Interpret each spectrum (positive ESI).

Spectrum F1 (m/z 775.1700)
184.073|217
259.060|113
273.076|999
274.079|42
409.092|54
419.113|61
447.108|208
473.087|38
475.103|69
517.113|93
Not annotated. Retention time: 50.3 min.

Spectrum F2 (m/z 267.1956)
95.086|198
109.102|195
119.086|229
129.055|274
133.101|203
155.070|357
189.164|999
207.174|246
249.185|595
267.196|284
The ion is C16H27O3+. Retention time: 48.0 min.
Peaks: 95.086 C7H11+; 109.102 C8H13+; 119.086 C9H11+; 129.055 C6H9O3+; 133.101 C10H13+; 155.070 C8H11O3+; 189.164 C14H21+ loss of C2H6O3; 207.174 C14H23O+ loss of C2H4O2; 249.185 C16H25O2+ loss of H2O; 267.196 C16H27O3+ (precursor)

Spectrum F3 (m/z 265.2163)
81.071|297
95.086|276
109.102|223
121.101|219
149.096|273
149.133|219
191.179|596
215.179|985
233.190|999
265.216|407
The ion is C17H29O2+. Retention time: 50.1 min.
Peaks: 81.071 C6H9+; 95.086 C7H11+; 109.102 C8H13+; 121.101 C9H13+; 149.096 C10H13O+; 149.133 C11H17+; 191.179 C14H23+ loss of C3H6O2; 215.179 C16H23+ loss of CH6O2; 233.190 C16H25O+ loss of CH4O; 265.216 C17H29O2+ (precursor)

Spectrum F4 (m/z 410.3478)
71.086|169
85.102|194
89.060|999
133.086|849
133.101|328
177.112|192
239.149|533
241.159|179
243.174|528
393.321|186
C21H48NO6+; most likely C21H44O6 as [M+NH4]+. No structure assigned. Likely class: Organooxygen compounds. Retention time: 50.1 min.
Possible structures for C21H44O6 [M+NH4]+ (probability): 2-[2-[2-[2-(2-undecoxyethoxy)ethoxy]ethoxy]ethoxy]ethanol, CCCCCCCCCCCOCCOCCOCCOCCOCCO, p=22%; CCCCCCCCCC(C)OCCOCCOCCOCCOCCO, p=13%; something else, p=65%
Peaks: 71.086 C5H11+; 85.102 C6H13+; 133.101 C10H13+; 239.149 C10H23O6+; 393.321 C21H45O6+ loss of NH3

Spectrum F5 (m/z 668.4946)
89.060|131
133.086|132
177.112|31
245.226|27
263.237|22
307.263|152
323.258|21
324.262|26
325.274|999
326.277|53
C34H70NO11+; most likely C34H66O11 as [M+NH4]+. No structure assigned. Retention time: 50.3 min.
Peaks: 89.060 C4H9O2+; 133.086 C6H13O3+; 307.263 C20H35O2+; 325.274 C20H37O3+

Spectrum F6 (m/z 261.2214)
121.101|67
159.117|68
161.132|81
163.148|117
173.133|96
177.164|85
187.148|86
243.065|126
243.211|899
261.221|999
The ion is C18H29O+. Retention time: 47.9 min.
Peaks: 121.101 C9H13+; 159.117 C12H15+; 161.132 C12H17+; 163.148 C12H19+ loss of C6H10O; 173.133 C13H17+ loss of C5H12O; 177.164 C13H21+ loss of C5H8O; 187.148 C14H19+ loss of C4H10O; 243.211 C18H27+ loss of H2O; 261.221 C18H29O+ (precursor)

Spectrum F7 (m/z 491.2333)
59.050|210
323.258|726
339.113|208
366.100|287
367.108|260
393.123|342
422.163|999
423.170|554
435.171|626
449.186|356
The ion is C32H31N2O3+. Likely class: Prenol lipids. Retention time: 49.9 min.
Peaks: 59.050 C3H7O+; 339.113 C22H15N2O2+; 366.100 C23H14N2O3+•; 367.108 C23H15N2O3+; 393.123 C25H17N2O3+ loss of C7H14; 422.163 C27H22N2O3+•; 435.171 C28H23N2O3+ loss of C4H8; 449.186 C29H25N2O3+ loss of C3H6

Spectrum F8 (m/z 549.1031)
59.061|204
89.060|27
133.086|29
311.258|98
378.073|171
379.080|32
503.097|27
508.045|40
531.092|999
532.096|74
C28H21O12+; most likely C28H20O12 as [M+H]+. No structure assigned. Retention time: 49.3 min.
Peaks: 378.073 C21H14O7+•; 531.092 C28H19O11+ loss of H2O

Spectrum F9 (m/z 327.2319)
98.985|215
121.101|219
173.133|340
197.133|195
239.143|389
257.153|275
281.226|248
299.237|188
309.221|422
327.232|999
The ion is C22H31O2+. Retention time: 48.6 min.
Peaks: 121.101 C9H13+; 173.133 C13H17+; 197.133 C15H17+; 239.143 C17H19O+ loss of C5H12O; 257.153 C17H21O2+ loss of C5H10; 299.237 C21H31O+ loss of CO; 309.221 C22H29O+ loss of H2O; 327.232 C22H31O2+ (precursor)

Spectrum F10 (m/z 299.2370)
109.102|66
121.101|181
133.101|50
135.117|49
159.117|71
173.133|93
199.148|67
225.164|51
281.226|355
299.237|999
The ion is C21H31O+. Likely class: Steroids and steroid derivatives. Retention time: 48.8 min.
Peaks: 109.102 C8H13+; 121.101 C9H13+; 133.101 C10H13+; 135.117 C10H15+; 159.117 C12H15+; 173.133 C13H17+; 199.148 C15H19+; 225.164 C17H21+ loss of C4H10O; 281.226 C21H29+ loss of H2O; 299.237 C21H31O+ (precursor)

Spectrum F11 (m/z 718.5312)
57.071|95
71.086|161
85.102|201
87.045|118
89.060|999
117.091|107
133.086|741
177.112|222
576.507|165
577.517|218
C35H76NO13+; most likely C35H72O13 as [M+NH4]+. No structure assigned. Likely class: Organooxygen compounds. Retention time: 48.3 min.
Possible structures for C35H72O13 [M+NH4]+ (probability): CCCCCCCCCCCOCCOCCOCCOCCOCCOCCOCCOCCOCCOCCOCCOCCO, p=48%; something else, p=52%
Peaks: 57.071 C4H9+; 71.086 C5H11+; 85.102 C6H13+; 87.045 C4H7O2+; 89.060 C4H9O2+; 117.091 C6H13O2+; 133.086 C6H13O3+; 177.112 C8H17O4+

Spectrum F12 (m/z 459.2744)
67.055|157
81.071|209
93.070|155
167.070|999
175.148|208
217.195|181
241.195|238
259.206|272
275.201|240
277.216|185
The ion is C27H39O6+. Retention time: 48.5 min.
Peaks: 67.055 C5H7+; 81.071 C6H9+; 93.070 C7H9+; 167.070 C9H11O3+; 175.148 C13H19+; 217.195 C16H25+; 241.195 C18H25+; 259.206 C18H27O+; 275.201 C18H27O2+; 277.216 C18H29O2+

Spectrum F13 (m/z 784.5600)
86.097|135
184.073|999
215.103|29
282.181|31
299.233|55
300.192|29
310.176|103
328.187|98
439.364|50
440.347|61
Not annotated. Retention time: 48.1 min.

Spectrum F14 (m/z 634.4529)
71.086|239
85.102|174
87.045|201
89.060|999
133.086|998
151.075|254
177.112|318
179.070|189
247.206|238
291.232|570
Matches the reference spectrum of Nonoxynol-9. Formula C33H60O10, ion [M+NH4]+, structure CCCCCCCCCc1ccc(OCCOCCOCCOCCOCCOCCOCCOCCOCCO)cc1. Class: Benzenoids > Phenol ethers. Retention time: 49.9 min.
Peaks: 71.086 C5H11+; 85.102 C6H13+; 87.045 C4H7O2+; 89.060 C4H9O2+; 133.086 C6H13O3+; 177.112 C8H17O4+; 247.206 C17H27O+; 291.232 C19H31O2+

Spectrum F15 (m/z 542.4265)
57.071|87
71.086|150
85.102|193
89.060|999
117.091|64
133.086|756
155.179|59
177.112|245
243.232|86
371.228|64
Level 3: related to the [M+NH4]+ ion of Polidocanol, CCCCCCCCCCCCOCCOCCOCCOCCOCCOCCOCCOCCOCCO, with -C3H6O (-58.0419 Da). So [M+NH4]+ of C27H56O9. Retention time: 49.4 min.
Peaks: 57.071 C4H9+; 71.086 C5H11+; 85.102 C6H13+; 89.060 C4H9O2+; 117.091 C6H13O2+; 133.086 C6H13O3+; 155.179 C11H23+; 177.112 C8H17O4+; 243.232 C15H31O2+; 371.228 C16H35O9+

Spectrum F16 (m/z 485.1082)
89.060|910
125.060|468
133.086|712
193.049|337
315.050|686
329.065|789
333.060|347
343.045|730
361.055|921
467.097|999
C24H21O11+; most likely C24H20O11 as [M+H]+. No structure assigned. Retention time: 49.1 min.
Peaks: 89.060 C4H9O2+; 125.060 C7H9O2+; 193.049 C10H9O4+; 329.065 C17H13O7+; 333.060 C16H13O8+; 467.097 C24H19O10+ loss of H2O

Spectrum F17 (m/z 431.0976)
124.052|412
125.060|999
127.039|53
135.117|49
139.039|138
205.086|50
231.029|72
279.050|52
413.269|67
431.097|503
Tentative composition C21H19O10+. Retention time: 48.2 min.
Peaks: 124.052 C7H8O2+•; 125.060 C7H9O2+; 127.039 C6H7O3+; 139.039 C7H7O3+; 205.086 C12H13O3+; 231.029 C12H7O5+; 279.050 C13H11O7+; 431.097 C21H19O10+ (precursor)

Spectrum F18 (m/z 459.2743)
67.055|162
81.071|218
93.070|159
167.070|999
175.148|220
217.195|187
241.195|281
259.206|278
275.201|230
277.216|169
The ion is C27H39O6+. Retention time: 49.3 min.
Peaks: 67.055 C5H7+; 81.071 C6H9+; 93.070 C7H9+; 167.070 C9H11O3+; 175.148 C13H19+; 217.195 C16H25+; 241.195 C18H25+; 259.206 C18H27O+; 275.201 C18H27O2+; 277.216 C18H29O2+

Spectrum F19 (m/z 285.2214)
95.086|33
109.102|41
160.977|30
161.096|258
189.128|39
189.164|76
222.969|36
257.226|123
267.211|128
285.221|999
The ion is C20H29O+. Retention time: 48.3 min.
Peaks: 95.086 C7H11+; 109.102 C8H13+; 161.096 C11H13O+; 189.128 C13H17O+ loss of C7H12; 189.164 C14H21+ loss of C6H8O; 257.226 C19H29+ loss of CO; 267.211 C20H27+ loss of H2O; 285.221 C20H29O+ (precursor)

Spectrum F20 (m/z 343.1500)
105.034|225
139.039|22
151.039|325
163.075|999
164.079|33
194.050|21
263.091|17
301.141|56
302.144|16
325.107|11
Unassigned. Retention time: 50.1 min.

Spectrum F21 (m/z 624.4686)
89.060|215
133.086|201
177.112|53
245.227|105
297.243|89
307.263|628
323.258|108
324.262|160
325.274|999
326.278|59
C32H66NO10+; most likely C32H62O10 as [M+NH4]+. No structure assigned. Retention time: 49.8 min.
Peaks: 89.060 C4H9O2+; 133.086 C6H13O3+; 177.112 C8H17O4+; 245.227 C18H29+; 297.243 C18H33O3+; 307.263 C20H35O2+; 323.258 C20H35O3+; 325.274 C20H37O3+

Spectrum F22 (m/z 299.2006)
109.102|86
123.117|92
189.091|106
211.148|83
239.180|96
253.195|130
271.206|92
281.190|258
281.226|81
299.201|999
The ion is C20H27O2+. Retention time: 49.7 min.
Peaks: 109.102 C8H13+; 123.117 C9H15+; 189.091 C12H13O2+; 211.148 C16H19+ loss of C4H8O2; 239.180 C18H23+ loss of C2H4O2; 253.195 C19H25+ loss of CH2O2; 271.206 C19H27O+ loss of CO; 281.190 C20H25O+ loss of H2O; 299.201 C20H27O2+ (precursor)

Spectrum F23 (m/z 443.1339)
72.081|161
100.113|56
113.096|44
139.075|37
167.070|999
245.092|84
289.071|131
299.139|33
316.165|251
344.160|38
The ion is C23H23O9+. Retention time: 49.6 min.
Peaks: 113.096 C7H13O+; 167.070 C9H11O3+; 289.071 C15H13O6+

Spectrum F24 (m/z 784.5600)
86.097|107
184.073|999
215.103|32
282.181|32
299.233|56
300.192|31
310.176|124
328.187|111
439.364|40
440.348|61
Unknown. Retention time: 47.9 min.

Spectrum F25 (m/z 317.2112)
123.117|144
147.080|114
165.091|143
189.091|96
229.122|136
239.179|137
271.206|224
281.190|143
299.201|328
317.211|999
The ion is C20H29O3+. Retention time: 49.5 min.
Peaks: 123.117 C9H15+; 147.080 C10H11O+; 165.091 C10H13O2+; 189.091 C12H13O2+; 229.122 C15H17O2+ loss of C5H12O; 239.179 C18H23+ loss of C2H6O3; 271.206 C19H27O+ loss of CH2O2; 281.190 C20H25O+ loss of 2 H2O; 299.201 C20H27O2+ loss of H2O; 317.211 C20H29O3+ (precursor)

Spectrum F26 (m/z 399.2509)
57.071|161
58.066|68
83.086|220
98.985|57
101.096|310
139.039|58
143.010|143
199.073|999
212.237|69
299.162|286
C18H39O7P, seen as [M+H]+. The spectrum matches Tri(butoxyethyl)phosphate, CCCCOCCOP(=O)(OCCOCCCC)OCCOCCCC (MSI level 2). Class: Organic acids and derivatives > Organic phosphoric acids and derivatives. Retention time: 48.5 min.
Peaks: 57.071 C4H9+; 83.086 C6H11+; 98.985 H4O4P+; 101.096 C6H13O+; 143.010 C2H8O5P+; 199.073 C6H16O5P+

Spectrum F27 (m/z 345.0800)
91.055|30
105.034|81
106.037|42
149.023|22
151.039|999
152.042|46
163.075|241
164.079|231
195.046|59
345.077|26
Not annotated. Retention time: 49.6 min.

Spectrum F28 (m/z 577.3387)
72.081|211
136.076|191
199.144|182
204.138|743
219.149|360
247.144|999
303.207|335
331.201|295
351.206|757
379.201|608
C33H45N4O5+; most likely C33H44N4O5 as [M+H]+. No structure assigned. Likely class: Carboxylic acids and derivatives. Retention time: 48.6 min.
Possible structures for C33H44N4O5 [M+H]+ (probability): CC(C)=CCOc1ccc(CC2NC(=O)C(C(C)C)NC(=O)C(C(C)C)NC(=O)C(Cc3ccccc3)NC2=O)cc1 (in silico), p=10%; CC(C)=CCOc1ccc(CC2NC(=O)C(Cc3ccccc3)NC(=O)C(C(C)C)NC(=O)C(C(C)C)NC2=O)cc1 (in silico), p=4%; something else, p=86%
Peaks: 72.081 C4H10N+; 136.076 C8H10NO+; 199.144 C10H19N2O2+; 204.138 C13H18NO+; 219.149 C13H19N2O+; 247.144 C14H19N2O2+; 351.206 C19H29NO5+•

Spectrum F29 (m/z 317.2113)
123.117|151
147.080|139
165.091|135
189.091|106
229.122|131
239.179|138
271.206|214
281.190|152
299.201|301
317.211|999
The ion is C20H29O3+. Retention time: 50.3 min.
Peaks: 123.117 C9H15+; 147.080 C10H11O+; 165.091 C10H13O2+; 189.091 C12H13O2+; 229.122 C15H17O2+ loss of C5H12O; 239.179 C18H23+ loss of C2H6O3; 271.206 C19H27O+ loss of CH2O2; 281.190 C20H25O+ loss of 2 H2O; 299.201 C20H27O2+ loss of H2O; 317.211 C20H29O3+ (precursor)

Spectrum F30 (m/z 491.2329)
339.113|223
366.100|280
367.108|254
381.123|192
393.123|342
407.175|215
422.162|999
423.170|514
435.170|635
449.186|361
The ion is C32H31N2O3+. Likely class: Prenol lipids. Retention time: 49.1 min.
Peaks: 339.113 C22H15N2O2+; 366.100 C23H14N2O3+•; 367.108 C23H15N2O3+; 393.123 C25H17N2O3+ loss of C7H14; 407.175 C27H23N2O2+ loss of C5H8O; 422.162 C27H22N2O3+•; 435.170 C28H23N2O3+ loss of C4H8; 449.186 C29H25N2O3+ loss of C3H6

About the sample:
Organism: Aspergillus nidulans
Acquired on: Q Exactive
Study design: Aspergillus nidulans wild type is compared with a strain in which the histone deacetylase RpdA is knocked down, to see how HDAC loss changes the secondary metabolome. Three biological replicates of each strain were extracted with organic solvent.
Preparation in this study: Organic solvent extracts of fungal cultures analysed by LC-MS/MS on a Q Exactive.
Run details: strain: FGSC A4; extract: organic solvent extract; genotype: rpdA knockdown
Study: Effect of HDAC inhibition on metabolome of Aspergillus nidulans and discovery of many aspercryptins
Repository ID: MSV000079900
